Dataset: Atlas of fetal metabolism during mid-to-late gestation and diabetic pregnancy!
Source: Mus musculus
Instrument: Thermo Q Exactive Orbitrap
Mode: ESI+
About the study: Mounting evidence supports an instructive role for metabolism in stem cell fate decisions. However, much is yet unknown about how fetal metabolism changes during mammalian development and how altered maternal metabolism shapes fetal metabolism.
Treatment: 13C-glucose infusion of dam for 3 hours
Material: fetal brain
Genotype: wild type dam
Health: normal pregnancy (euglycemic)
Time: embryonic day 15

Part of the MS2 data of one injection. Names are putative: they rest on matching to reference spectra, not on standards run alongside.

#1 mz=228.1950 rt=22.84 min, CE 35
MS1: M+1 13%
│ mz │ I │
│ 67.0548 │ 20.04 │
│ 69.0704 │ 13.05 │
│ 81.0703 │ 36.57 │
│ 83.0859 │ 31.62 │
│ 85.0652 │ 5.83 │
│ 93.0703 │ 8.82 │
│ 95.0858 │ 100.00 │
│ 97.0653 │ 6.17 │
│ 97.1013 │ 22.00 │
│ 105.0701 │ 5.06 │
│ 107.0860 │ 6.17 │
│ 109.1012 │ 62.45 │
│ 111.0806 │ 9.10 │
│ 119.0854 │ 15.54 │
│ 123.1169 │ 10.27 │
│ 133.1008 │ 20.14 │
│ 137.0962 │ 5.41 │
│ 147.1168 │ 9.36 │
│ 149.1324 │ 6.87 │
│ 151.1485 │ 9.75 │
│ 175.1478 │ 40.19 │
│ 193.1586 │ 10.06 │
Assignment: Ion formula C13H26NO2+; adduct and structure open. (p = 1.00).
Peak assignments: 193.1586 C13H21O+ (loss of H2O + NH3); 175.1478 C13H19+ (loss of 2 H2O + NH3); 151.1485 C11H19+ (loss of C2H7NO2); 149.1324 C11H17+ (loss of C2H9NO2); 147.1168 C11H15+ (loss of C2H11NO2); 133.1008 C10H13+ (loss of C3H13NO2); 123.1169 C9H15+; 119.0854 C9H11+; 111.0806 C7H11O+; 109.1012 C8H13+; 107.0860 C8H11+; 105.0701 C8H9+; 97.1013 C7H13+; 97.0653 C6H9O+; 95.0858 C7H11+; 93.0703 C7H9+; 85.0652 C5H9O+; 83.0859 C6H11+; 81.0703 C6H9+; 69.0704 C5H9+; 67.0548 C5H7+

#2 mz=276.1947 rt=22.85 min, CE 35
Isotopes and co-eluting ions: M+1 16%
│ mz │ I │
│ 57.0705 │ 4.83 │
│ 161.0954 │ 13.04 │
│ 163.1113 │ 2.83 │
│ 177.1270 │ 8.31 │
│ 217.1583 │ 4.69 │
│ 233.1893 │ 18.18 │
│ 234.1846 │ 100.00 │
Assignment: Ion formula C17H26NO2+; adduct and structure open. (p = 0.99).
Peak assignments: 234.1846 C15H24NO+ (loss of C2H2O); 233.1893 C16H25O+ (loss of HNCO); 217.1583 C15H21O+ (loss of C2H5NO); 177.1270 C12H17O+ (loss of C5H9NO); 161.0954 C11H13O+; 57.0705 C4H9+

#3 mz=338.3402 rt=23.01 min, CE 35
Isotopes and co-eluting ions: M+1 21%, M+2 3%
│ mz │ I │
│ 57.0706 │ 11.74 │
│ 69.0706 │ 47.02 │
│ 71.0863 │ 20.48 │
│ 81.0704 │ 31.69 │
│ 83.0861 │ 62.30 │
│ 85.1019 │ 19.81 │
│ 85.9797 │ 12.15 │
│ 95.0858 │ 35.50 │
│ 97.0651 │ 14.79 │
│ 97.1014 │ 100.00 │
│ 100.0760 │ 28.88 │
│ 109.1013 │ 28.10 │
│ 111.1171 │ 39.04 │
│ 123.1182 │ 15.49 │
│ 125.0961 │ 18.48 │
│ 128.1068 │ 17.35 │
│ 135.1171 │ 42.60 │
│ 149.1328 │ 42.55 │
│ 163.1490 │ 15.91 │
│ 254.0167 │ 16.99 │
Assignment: [M+H]+ of C22H43NO. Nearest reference: FA 22:1 amide; the fit is partial. The chain is known only by its carbons and double bonds.
Peak assignments: 149.1328 C11H17+; 135.1171 C10H15+; 128.1068 C7H14NO+; 125.0961 C8H13O+; 111.1171 C8H15+; 109.1013 C8H13+; 100.0760 C5H10NO+; 97.1014 C7H13+; 97.0651 C6H9O+; 95.0858 C7H11+; 85.1019 C6H13+; 83.0861 C6H11+; 81.0704 C6H9+; 71.0863 C5H11+; 69.0706 C5H9+; 57.0706 C4H9+

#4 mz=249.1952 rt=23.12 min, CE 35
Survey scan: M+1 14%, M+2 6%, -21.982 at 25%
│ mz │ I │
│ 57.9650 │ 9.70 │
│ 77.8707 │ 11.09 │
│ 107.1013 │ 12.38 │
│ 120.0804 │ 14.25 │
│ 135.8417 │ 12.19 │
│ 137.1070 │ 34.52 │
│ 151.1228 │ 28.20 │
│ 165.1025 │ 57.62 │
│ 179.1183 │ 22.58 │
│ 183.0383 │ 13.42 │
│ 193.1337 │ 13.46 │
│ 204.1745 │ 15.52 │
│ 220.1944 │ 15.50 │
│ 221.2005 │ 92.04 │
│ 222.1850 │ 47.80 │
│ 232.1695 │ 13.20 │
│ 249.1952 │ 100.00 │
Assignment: Ion formula C15H25N2O+; adduct and structure open. (p = 0.92).
Peak assignments: 249.1952 C15H25N2O+ (precursor); 232.1695 C15H22NO+ (loss of NH3); 222.1850 C14H24NO+ (loss of HCN); 221.2005 C14H25N2+ (loss of CO); 204.1745 C14H22N+ (loss of CH3NO); 193.1337 C11H17N2O+ (loss of C4H8); 179.1183 C10H15N2O+ (loss of C5H10); 165.1025 C9H13N2O+ (loss of C6H12); 151.1228 C9H15N2+ (loss of C6H10O); 137.1070 C8H13N2+; 120.0804 C8H10N+

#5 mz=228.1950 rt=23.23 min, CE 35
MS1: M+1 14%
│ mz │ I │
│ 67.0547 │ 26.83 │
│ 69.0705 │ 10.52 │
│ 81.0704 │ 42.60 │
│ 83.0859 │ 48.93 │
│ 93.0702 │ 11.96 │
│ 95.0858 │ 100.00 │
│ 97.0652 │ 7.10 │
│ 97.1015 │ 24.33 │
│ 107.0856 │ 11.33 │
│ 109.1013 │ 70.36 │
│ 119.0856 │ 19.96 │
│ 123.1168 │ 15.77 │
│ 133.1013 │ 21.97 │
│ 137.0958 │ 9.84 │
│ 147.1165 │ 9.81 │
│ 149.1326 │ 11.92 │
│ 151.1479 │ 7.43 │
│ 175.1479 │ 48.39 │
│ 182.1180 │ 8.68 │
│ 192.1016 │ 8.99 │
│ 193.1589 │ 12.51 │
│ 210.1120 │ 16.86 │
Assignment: Ion formula C13H26NO2+; adduct and structure open. Class: Fatty Acyls. (p = 1.00).
Peak assignments: 193.1589 C13H21O+ (loss of H2O + NH3); 175.1479 C13H19+ (loss of 2 H2O + NH3); 151.1479 C11H19+ (loss of C2H7NO2); 149.1326 C11H17+ (loss of C2H9NO2); 147.1165 C11H15+ (loss of C2H11NO2); 133.1013 C10H13+ (loss of C3H13NO2); 123.1168 C9H15+; 119.0856 C9H11+; 109.1013 C8H13+; 107.0856 C8H11+; 97.1015 C7H13+; 97.0652 C6H9O+; 95.0858 C7H11+; 93.0702 C7H9+; 83.0859 C6H11+; 81.0704 C6H9+; 69.0705 C5H9+; 67.0547 C5H7+

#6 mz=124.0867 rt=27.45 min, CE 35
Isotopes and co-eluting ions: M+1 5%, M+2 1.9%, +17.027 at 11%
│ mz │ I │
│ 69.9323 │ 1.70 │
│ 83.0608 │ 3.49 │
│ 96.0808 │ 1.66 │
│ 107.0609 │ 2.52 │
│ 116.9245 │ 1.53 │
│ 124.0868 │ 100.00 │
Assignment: Ion formula C6H10N3+; adduct and structure open. (p = 1.00).
Peak assignments: 124.0868 C6H10N3+ (precursor); 107.0609 C6H7N2+ (loss of NH3); 83.0608 C4H7N2+ (loss of C2H3N)

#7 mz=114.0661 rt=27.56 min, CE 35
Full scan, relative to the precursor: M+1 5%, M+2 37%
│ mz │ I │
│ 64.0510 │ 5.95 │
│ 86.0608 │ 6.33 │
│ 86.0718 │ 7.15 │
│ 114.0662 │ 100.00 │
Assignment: Ion formula C4H8N3O+; adduct and structure open. (p = 0.90).
Structure candidates, most likely first: Creatinine, CN1CC(=O)NC1=N as [M+H]+ (0.27); Creatine, CN(CC(=O)O)C(=N)N as [M+H-H2O]+ (0.05); not listed (0.68)
Peak assignments: 114.0662 C4H8N3O+ (precursor); 86.0718 C3H8N3+ (loss of CO)
